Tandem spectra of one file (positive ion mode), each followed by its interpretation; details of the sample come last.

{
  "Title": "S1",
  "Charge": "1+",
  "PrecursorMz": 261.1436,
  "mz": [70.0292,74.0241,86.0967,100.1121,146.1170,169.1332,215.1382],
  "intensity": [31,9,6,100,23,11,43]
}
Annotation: Ion C11H21N2O5+, likely [M+H]+ of C11H20N2O5; structure open. (p = 0.97). RT 6.9 min.

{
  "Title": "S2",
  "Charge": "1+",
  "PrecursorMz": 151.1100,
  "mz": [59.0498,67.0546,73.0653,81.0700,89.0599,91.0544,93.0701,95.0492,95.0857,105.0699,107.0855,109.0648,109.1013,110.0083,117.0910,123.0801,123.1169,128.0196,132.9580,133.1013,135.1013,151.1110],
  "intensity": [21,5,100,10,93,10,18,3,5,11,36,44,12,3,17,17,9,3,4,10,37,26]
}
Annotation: The ion is C10H15O+. (p = 0.92). RT 6.6 min.

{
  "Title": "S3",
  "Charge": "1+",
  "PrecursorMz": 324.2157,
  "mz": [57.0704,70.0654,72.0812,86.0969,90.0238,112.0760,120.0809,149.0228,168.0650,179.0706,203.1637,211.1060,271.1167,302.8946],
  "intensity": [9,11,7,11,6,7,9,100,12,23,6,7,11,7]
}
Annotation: The ion is C18H30NO4+. Class: Benzene and substituted derivatives. (p = 0.99). RT 6.9 min.
Possible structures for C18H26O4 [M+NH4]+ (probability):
  30% Dipentyl phthalate, CCCCCOC(=O)c1ccccc1C(=O)OCCCCC
  3% Monoisodecyl phthalate, CC(C)CCCCCCCOC(=O)c1ccccc1C(=O)O
  67% something else

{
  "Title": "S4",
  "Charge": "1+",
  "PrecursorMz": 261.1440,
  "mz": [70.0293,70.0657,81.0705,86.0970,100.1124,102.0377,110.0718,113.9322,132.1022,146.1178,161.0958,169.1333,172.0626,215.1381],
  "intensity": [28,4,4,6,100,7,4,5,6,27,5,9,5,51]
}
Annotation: Ion C11H21N2O5+, likely [M+H]+ of C11H20N2O5; structure open. (p = 0.96). RT 7.0 min.

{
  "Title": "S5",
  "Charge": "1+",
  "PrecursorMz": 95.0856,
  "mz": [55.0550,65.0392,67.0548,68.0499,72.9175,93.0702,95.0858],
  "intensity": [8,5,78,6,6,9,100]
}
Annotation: The ion is C7H11+. (p = 1.00). RT 7.0 min.

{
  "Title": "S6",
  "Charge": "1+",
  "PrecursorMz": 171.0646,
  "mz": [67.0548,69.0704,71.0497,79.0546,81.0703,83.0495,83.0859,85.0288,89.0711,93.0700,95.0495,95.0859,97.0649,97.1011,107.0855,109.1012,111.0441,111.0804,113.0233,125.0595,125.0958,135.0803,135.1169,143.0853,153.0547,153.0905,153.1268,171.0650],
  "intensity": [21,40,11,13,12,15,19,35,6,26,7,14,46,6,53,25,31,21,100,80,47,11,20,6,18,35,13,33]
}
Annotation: Ion C8H11O4+, likely [M+H]+ of C8H10O4; structure open. (p = 0.85). RT 7.0 min.

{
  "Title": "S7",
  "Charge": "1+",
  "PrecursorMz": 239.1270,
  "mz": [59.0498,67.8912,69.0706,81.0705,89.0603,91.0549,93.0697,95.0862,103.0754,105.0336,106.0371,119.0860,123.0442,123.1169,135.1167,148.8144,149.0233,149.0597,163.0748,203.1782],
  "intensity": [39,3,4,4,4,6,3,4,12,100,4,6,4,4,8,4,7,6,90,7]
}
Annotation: Ion C13H19O4+, likely [M+H]+ of C13H18O4; structure open. (p = 0.98). RT 6.7 min.
Possible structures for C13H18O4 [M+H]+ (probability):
  14% 2-[2-(2-methoxyethoxy)ethoxy]-1-phenylethanone, COCCOCCOCC(=O)c1ccccc1
  9% 1-(2-hydroxypropoxy)propan-2-yl benzoate, CC(O)COCC(C)OC(=O)c1ccccc1
  77% something else

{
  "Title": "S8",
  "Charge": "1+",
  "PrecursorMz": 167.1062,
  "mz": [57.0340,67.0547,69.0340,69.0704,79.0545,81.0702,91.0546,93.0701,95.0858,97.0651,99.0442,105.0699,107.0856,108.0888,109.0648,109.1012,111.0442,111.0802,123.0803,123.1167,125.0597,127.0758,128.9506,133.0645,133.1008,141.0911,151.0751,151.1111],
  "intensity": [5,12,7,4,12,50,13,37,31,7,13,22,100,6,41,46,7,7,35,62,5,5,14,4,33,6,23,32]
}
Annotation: Ion C10H15O2+, likely [M+H]+ of C10H14O2; structure open. (p = 0.75). RT 6.7 min.
Possible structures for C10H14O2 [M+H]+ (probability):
  7% Nepetalactone, CC1=COC(=O)C2C(C)CCC12
  4% Wine lactone, CC1=CC2OC(=O)C(C)C2CC1
  89% something else

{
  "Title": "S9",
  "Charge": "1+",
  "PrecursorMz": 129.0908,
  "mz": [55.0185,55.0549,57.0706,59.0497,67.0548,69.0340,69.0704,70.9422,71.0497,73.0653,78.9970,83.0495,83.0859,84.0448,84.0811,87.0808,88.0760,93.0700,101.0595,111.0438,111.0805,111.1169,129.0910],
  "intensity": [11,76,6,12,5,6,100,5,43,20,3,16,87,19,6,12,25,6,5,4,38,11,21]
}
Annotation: Ion C7H13O2+, likely [M+H]+ of C7H12O2; structure open. (p = 0.92). RT 7.0 min.

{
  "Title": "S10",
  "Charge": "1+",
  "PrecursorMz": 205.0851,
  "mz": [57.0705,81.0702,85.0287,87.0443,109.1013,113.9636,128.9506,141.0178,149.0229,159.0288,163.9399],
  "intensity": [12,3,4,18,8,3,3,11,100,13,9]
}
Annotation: The ion is C12H13O3+. (p = 1.00). RT 6.8 min.

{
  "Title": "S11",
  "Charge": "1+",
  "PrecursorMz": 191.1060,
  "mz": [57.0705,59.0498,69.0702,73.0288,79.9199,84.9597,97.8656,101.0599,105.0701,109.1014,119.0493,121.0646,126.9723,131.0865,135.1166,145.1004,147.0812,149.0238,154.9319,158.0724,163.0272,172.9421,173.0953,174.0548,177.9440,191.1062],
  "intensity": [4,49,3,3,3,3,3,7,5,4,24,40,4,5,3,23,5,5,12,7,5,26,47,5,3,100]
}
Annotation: The ion is C12H15O2+. (p = 0.99). RT 6.6 min.

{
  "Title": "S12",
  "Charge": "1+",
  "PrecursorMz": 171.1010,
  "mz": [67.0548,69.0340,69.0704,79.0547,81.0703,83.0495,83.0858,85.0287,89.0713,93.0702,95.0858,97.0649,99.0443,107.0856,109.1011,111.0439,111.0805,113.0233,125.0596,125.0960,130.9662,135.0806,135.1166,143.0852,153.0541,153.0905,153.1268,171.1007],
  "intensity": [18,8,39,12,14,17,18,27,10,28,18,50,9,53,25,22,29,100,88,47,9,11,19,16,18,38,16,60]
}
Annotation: The ion is C9H15O3+. (p = 0.99). RT 7.1 min.

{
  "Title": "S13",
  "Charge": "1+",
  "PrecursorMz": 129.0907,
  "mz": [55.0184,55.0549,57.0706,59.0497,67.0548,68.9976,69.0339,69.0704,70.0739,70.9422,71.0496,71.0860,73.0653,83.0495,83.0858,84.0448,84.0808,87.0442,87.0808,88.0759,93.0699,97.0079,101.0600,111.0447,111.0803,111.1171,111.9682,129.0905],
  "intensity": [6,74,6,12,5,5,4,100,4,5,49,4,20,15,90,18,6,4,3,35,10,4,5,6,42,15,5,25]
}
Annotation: Ion C7H13O2+, likely [M+H]+ of C7H12O2; structure open. (p = 0.92). RT 6.8 min.

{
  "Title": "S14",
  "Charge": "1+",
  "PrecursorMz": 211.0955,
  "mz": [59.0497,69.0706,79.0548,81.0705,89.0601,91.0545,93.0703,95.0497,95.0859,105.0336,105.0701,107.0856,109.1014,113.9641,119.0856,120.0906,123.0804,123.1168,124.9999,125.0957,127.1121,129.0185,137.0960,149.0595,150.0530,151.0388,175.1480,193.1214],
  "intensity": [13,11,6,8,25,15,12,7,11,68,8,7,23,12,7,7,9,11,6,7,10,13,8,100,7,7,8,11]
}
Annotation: Ion C11H15O4+, likely [M+H]+ of C11H14O4; structure open. Class: Benzene and substituted derivatives. (p = 0.99). RT 7.0 min.
Possible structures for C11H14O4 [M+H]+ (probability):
  44% 2-(2-Hydroxyethoxy)ethyl benzoate, O=C(OCCOCCO)c1ccccc1
  56% something else

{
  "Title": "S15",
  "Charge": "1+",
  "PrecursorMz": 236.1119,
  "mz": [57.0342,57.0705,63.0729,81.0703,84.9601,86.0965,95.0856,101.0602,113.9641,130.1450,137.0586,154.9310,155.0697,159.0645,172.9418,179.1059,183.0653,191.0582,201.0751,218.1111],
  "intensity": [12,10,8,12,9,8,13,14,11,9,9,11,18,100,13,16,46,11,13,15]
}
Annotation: The ion is C9H18NO6+. (p = 0.97). RT 6.8 min.
Possible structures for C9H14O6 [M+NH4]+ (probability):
  30% triacetin, CC(=O)OCC(COC(C)=O)OC(C)=O
  70% something else

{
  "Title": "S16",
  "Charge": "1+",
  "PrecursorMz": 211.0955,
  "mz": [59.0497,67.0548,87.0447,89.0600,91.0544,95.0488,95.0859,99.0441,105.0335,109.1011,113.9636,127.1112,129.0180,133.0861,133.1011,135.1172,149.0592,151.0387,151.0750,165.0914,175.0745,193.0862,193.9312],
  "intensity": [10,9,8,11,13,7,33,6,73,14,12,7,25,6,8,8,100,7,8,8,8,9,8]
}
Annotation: Ion C11H15O4+, likely [M+H]+ of C11H14O4; structure open. (p = 0.99). RT 6.8 min.
Possible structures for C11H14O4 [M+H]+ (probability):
  29% 2-(2-Hydroxyethoxy)ethyl benzoate, O=C(OCCOCCO)c1ccccc1
  71% something else

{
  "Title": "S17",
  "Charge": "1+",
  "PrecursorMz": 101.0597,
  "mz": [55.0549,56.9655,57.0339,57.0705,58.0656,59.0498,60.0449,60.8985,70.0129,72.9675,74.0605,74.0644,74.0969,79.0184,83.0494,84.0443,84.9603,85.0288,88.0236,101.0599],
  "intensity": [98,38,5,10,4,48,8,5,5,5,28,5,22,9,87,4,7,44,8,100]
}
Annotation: Ion C5H9O2+, likely [M+H]+ of C5H8O2; structure open. (p = 0.98). RT 6.8 min.
Possible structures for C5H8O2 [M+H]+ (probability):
  19% Acetylacetone, CC(=O)CC(C)=O
  10% 4-Oxopentanal, CC(=O)CCC=O
  9% Glutaraldehyde, O=CCCCC=O
  62% something else

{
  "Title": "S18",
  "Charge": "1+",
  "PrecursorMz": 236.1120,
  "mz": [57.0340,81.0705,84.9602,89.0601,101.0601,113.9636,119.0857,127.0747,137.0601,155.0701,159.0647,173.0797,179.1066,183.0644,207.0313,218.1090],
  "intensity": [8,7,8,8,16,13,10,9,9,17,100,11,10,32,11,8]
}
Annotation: Ion C9H18NO6+, likely [M+NH4]+ of C9H14O6; structure open. (p = 0.93). RT 6.7 min.
Possible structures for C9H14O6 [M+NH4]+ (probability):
  22% triacetin, CC(=O)OCC(COC(C)=O)OC(C)=O
  3% 3-acetyl-3-(2,2,2-trihydroxyethyl)pentane-2,4-dione, CC(=O)C(CC(O)(O)O)(C(C)=O)C(C)=O
  75% something else

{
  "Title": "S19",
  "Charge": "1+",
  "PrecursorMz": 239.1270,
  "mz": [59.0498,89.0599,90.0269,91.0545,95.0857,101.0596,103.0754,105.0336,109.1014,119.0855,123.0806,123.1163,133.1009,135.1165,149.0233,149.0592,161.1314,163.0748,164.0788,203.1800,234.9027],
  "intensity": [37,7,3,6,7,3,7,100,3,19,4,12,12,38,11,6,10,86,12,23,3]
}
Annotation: Ion C13H19O4+, likely [M+H]+ of C13H18O4; structure open. (p = 0.95). RT 6.9 min.
Possible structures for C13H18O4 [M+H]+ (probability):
  14% 2-[2-(2-methoxyethoxy)ethoxy]-1-phenylethanone, COCCOCCOCC(=O)c1ccccc1
  9% 1-(2-hydroxypropoxy)propan-2-yl benzoate, CC(O)COCC(C)OC(=O)c1ccccc1
  77% something else

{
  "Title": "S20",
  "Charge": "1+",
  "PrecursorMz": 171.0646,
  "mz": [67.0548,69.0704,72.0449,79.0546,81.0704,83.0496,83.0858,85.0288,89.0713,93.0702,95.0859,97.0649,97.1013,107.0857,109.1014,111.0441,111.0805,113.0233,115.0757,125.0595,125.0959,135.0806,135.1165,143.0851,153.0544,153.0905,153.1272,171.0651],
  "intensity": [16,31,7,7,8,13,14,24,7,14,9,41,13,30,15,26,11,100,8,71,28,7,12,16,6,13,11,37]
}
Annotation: Ion C8H11O4+, likely [M+H]+ of C8H10O4; structure open. (p = 0.85). RT 6.7 min.

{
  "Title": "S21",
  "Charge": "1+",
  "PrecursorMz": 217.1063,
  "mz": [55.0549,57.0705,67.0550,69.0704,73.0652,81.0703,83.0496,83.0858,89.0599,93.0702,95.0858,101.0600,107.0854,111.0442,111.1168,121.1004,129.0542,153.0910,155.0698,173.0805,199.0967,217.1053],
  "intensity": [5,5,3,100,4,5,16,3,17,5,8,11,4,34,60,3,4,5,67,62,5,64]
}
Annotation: The ion is C10H17O5+. (p = 0.93). RT 7.0 min.

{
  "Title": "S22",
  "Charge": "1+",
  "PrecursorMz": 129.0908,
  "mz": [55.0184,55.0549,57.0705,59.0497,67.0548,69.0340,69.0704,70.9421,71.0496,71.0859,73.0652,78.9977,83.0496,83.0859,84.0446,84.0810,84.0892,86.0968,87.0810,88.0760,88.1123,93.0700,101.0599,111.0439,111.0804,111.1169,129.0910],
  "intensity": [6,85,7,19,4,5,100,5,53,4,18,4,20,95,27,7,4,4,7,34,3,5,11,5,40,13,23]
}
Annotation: Ion C7H13O2+, likely [M+H]+ of C7H12O2; structure open. (p = 0.92). RT 6.7 min.

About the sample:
Listed for the study as a whole: Bacteria, Fungi
Acquired on: Q Exactive Plus
Material: building material coupon swab
Setting: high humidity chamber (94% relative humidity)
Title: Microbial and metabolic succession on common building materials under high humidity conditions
Keywords: metabolomics, built environment
